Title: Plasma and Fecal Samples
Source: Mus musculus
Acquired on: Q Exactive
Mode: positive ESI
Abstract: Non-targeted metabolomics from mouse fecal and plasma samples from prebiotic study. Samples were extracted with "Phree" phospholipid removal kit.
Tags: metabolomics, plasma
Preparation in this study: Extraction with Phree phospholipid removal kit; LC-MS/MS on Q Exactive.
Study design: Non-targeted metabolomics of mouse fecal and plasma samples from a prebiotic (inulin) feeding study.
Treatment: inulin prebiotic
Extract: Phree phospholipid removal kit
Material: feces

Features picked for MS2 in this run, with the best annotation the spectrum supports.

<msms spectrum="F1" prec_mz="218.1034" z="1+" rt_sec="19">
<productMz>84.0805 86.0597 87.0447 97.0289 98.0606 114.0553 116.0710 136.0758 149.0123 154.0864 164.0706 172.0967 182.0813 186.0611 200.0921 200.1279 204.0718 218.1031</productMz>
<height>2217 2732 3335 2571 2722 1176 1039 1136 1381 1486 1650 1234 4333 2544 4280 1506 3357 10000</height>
<annotation>"C5H10N+" "C4H8NO+" "C4H7O2+" "C5H5O2+" "C5H8NO+" "C5H8NO2+" "C5H10NO2+" "C8H10NO+ (loss of CH6O4)" "" "C8H12NO2+ (loss of CH2O2 + H2O)" "C9H10NO2+ (loss of 3 H2O)" "C8H14NO3+ (loss of CH2O2)" "C9H12NO3+ (loss of 2 H2O)" "" "C9H14NO4+ (loss of H2O)" "" "" "precursor"</annotation>
</msms>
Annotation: Ion formula C9H16NO5+; adduct and structure open.

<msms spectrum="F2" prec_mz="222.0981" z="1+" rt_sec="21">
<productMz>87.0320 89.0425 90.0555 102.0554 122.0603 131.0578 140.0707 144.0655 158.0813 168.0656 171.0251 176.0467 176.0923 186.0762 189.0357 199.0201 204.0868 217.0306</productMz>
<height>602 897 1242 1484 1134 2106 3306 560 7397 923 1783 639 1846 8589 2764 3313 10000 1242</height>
<annotation>"" "" "C3H8NO2+" "C4H8NO2+" "C7H8NO+" "" "C7H10NO2+ (loss of CH6O4)" "C6H10NO3+ (loss of C2H6O3)" "C7H12NO3+ (loss of CH2O2 + H2O)" "C8H10NO3+ (loss of 3 H2O)" "" "" "C7H14NO4+ (loss of CH2O2)" "C8H12NO4+ (loss of 2 H2O)" "" "" "C8H14NO5+ (loss of H2O)" ""</annotation>
</msms>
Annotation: C8H16NO6+; most likely C8H15NO6 as [M+H]+. No structure assigned.

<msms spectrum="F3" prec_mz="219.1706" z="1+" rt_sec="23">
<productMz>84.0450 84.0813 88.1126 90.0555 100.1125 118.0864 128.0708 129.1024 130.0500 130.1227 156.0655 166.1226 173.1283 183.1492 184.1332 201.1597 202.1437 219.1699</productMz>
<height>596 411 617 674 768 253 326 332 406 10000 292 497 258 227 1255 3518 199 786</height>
<annotation>"C4H6NO+" "C5H10N+" "C5H14N+" "C3H8NO2+" "C6H14N+" "" "" "" "" "C7H16NO+ (loss of C3H7NO2)" "" "C10H16NO+ (loss of 2 H2O + NH3)" "" "" "C10H18NO2+ (loss of H2O + NH3)" "C10H21N2O2+ (loss of H2O)" "" "precursor"</annotation>
</msms>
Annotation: C10H23N2O3+; most likely C10H22N2O3 as [M+H]+. No structure assigned.

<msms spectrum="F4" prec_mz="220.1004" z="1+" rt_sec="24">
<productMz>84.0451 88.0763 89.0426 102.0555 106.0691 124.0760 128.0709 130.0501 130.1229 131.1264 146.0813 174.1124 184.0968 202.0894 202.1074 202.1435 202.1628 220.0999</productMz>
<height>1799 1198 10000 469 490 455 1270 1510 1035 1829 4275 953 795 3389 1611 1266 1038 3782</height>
<annotation>"C4H6NO+" "C4H10NO+" "C4H9S+" "C4H8NO2+" "C4H12NS+" "C7H10NO+ (loss of C2H8O2S)" "C6H10NO2+ (loss of C3H8OS)" "C5H8NO3+ (loss of C4H10S)" "C7H16NO+ (loss of C2H2O2S)" "" "C6H12NO3+ (loss of C3H6S)" "C8H16NO3+ (loss of CH2S)" "C9H14NO3+ (loss of H4S)" "C9H16NO2S+ (loss of H2O)" "" "" "" "precursor"</annotation>
</msms>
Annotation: Ion formula C9H18NO3S+; adduct and structure open.

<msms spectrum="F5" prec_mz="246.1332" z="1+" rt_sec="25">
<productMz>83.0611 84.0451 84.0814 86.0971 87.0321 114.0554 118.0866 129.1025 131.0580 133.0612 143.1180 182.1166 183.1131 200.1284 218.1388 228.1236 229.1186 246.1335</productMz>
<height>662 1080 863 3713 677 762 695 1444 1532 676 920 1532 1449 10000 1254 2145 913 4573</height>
<annotation>"" "C4H6NO+" "C5H10N+" "C5H12N+" "" "C5H8NO2+" "C5H12NO2+" "" "" "" "" "" "" "C10H18NO3+ (loss of CH2O2)" "C10H20NO4+ (loss of CO)" "C11H18NO4+ (loss of H2O)" "" "precursor"</annotation>
</msms>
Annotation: Ion formula C11H20NO5+; adduct and structure open. Likely class: Carboxylic acids and derivatives.
